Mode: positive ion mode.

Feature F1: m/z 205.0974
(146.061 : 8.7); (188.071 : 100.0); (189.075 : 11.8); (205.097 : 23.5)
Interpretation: Composition C11H13N2O2+; not identified further. Likely class: Indoles and derivatives. Retention time: 0.8 min.
Fragment ions: 205.097 = precursor; 188.071 = C11H10NO2+; 146.061 = C9H8NO+

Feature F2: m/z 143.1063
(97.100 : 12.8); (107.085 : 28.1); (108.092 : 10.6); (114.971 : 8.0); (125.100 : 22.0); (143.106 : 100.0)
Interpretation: Likely formula C8H14O2 ([M+H]+, ion C8H15O2+). Retention time: 1.5 min.
Candidates for C8H14O2 [M+H]+, with the chance of each: CCCC1CCCC(=O)O1: 0.19; gamma-Octanolactone, CCCCC1CCC(=O)O1: 0.13; Cypionic acid, O=C(O)CCC1CCCC1: 0.03; other: 0.65
Fragment ions: 143.106 = precursor; 107.085 = C8H11+; 97.100 = C7H13+

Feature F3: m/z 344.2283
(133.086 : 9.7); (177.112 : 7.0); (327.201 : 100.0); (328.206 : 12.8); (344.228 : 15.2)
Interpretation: heptaethylene glycol, OCCOCCOCCOCCOCCOCCOCCO; C14H30O8, [M+NH4]+. No standard was run. Likely class: Organooxygen compounds. Retention time: 2.3 min.
Candidates for C14H30O8 [M+NH4]+, with the chance of each: heptaethylene glycol, OCCOCCOCCOCCOCCOCCOCCO: 0.97; other: 0.03
Fragment ions: 344.228 = precursor; 327.201 = C14H31O8+; 177.112 = C8H17O4+ (*CCOCCOCCOCCO); 133.086 = C6H13O3+ (*CCOCCOCCO)

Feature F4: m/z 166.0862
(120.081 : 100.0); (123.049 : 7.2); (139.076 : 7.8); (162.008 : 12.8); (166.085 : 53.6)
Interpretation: Likely formula C9H11NO2 ([M+H]+, ion C9H12NO2+). Retention time: 0.8 min.
Candidates for C9H11NO2 [M+H]+, with the chance of each: Phenylalanine, NC(Cc1ccccc1)C(=O)O: 0.37; other: 0.63
Fragment ions: 166.085 = precursor; 139.076 = C8H11O2+; 120.081 = C8H10N+

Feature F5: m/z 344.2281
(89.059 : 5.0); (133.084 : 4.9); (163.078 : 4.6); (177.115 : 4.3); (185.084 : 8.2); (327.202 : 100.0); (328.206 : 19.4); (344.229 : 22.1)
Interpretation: heptaethylene glycol, OCCOCCOCCOCCOCCOCCOCCO; C14H30O8, [M+NH4]+. No standard was run. Likely class: Organooxygen compounds. Retention time: 2.2 min.
Candidates for C14H30O8 [M+NH4]+, with the chance of each: heptaethylene glycol, OCCOCCOCCOCCOCCOCCOCCO: 0.94; other: 0.06
Fragment ions: 344.229 = precursor; 327.202 = C14H31O8+; 89.059 = C4H9O2+ (*CCOCCO)

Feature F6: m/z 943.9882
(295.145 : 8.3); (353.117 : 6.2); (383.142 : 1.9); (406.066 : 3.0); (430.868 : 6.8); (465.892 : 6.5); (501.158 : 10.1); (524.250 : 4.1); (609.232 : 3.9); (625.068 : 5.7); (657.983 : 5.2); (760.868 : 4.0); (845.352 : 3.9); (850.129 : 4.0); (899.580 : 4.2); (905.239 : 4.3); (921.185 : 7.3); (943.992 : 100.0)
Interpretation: Unassigned. Retention time: 1.6 min.

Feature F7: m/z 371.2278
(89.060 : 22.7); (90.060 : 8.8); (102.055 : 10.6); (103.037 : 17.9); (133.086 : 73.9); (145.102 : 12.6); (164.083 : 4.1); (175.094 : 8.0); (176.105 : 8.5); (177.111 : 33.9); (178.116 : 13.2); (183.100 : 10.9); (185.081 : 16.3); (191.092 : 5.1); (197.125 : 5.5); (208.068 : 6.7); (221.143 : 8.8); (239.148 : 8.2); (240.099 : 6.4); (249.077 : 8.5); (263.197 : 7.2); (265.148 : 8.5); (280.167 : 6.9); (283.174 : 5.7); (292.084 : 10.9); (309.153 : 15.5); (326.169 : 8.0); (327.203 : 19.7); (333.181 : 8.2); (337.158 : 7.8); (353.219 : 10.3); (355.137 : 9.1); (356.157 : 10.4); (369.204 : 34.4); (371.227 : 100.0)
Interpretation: Composition C16H35O9+; not identified further. Retention time: 2.3 min.
Fragment ions: 371.227 = precursor; 353.219 = C16H33O8+; 327.203 = C14H31O8+; 309.153 = C13H25O8+; 283.174 = C12H27O7+; 239.148 = C10H23O6+; 191.092 = C8H15O5+; 185.081 = C9H13O4+; 183.100 = C10H15O3+; 177.111 = C8H17O4+; 145.102 = C11H13+; 133.086 = C6H13O3+; 89.060 = C4H9O2+

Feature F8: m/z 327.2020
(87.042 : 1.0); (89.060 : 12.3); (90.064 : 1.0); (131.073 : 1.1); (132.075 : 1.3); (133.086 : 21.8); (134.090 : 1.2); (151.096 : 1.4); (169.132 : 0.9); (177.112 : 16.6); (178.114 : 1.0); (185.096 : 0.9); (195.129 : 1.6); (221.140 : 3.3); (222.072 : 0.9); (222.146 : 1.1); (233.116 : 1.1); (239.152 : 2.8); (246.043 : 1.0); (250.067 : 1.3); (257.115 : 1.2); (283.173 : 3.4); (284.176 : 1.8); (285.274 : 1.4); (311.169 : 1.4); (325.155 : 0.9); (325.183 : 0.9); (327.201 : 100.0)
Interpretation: [M+H]+ of C14H30O8: heptaethylene glycol, OCCOCCOCCOCCOCCOCCOCCO, or an isomer much like it. Retention time: 2.3 min.
Candidates for C14H30O8 [M+H]+, with the chance of each: heptaethylene glycol, OCCOCCOCCOCCOCCOCCOCCO: 0.46; other: 0.54
Fragment ions: 327.201 = precursor; 311.169 = C13H27O8+; 283.173 = C12H27O7+; 221.140 = C10H21O5+; 177.112 = C8H17O4+; 151.096 = C6H15O4+; 133.086 = C6H13O3+; 89.060 = C4H9O2+

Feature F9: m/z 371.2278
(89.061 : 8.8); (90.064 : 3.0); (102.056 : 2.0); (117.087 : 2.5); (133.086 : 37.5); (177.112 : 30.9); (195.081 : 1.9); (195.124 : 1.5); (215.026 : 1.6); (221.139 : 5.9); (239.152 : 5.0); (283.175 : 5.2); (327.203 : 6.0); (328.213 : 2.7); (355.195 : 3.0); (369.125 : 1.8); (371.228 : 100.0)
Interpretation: Composition C16H35O9+; not identified further. Likely class: Organooxygen compounds. May be an in-source fragment. Retention time: 2.4 min.
Fragment ions: 371.228 = precursor; 355.195 = C15H31O9+; 327.203 = C14H31O8+; 283.175 = C12H27O7+; 221.139 = C10H21O5+; 195.124 = C8H19O5+; 177.112 = C8H17O4+; 133.086 = C6H13O3+

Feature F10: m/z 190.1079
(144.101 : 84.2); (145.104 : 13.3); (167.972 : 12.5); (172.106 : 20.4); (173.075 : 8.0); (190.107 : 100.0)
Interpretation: Composition C8H16NO4+; not identified further. Likely class: Carboxylic acids and derivatives. Retention time: 1.9 min.
Fragment ions: 190.107 = precursor; 144.101 = C7H14NO2+

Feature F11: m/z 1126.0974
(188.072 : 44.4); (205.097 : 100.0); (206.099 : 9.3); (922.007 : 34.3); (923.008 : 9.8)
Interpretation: No confident match or formula. Retention time: 1.3 min.

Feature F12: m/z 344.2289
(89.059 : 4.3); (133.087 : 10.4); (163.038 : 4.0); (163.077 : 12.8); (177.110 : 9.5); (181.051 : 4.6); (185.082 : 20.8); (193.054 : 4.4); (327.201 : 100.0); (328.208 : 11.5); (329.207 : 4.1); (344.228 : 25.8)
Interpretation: heptaethylene glycol, OCCOCCOCCOCCOCCOCCOCCO; C14H30O8, [M+NH4]+. No standard was run. Retention time: 2.2 min.
Candidates for C14H30O8 [M+NH4]+, with the chance of each: heptaethylene glycol, OCCOCCOCCOCCOCCOCCOCCO: 0.91; other: 0.09
Fragment ions: 344.228 = precursor; 327.201 = C14H31O8+; 185.082 = C9H13O4+; 89.059 = C4H9O2+ (*CCOCCO)

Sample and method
Sample origin: Homo sapiens
Mass spectrometer: maXis
Preparation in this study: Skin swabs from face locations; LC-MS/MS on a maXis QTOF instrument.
Sample metadata: treatment: Colgate facial cleanser; material: facial skin swab; time: day 1, 0 hours after first use
Study: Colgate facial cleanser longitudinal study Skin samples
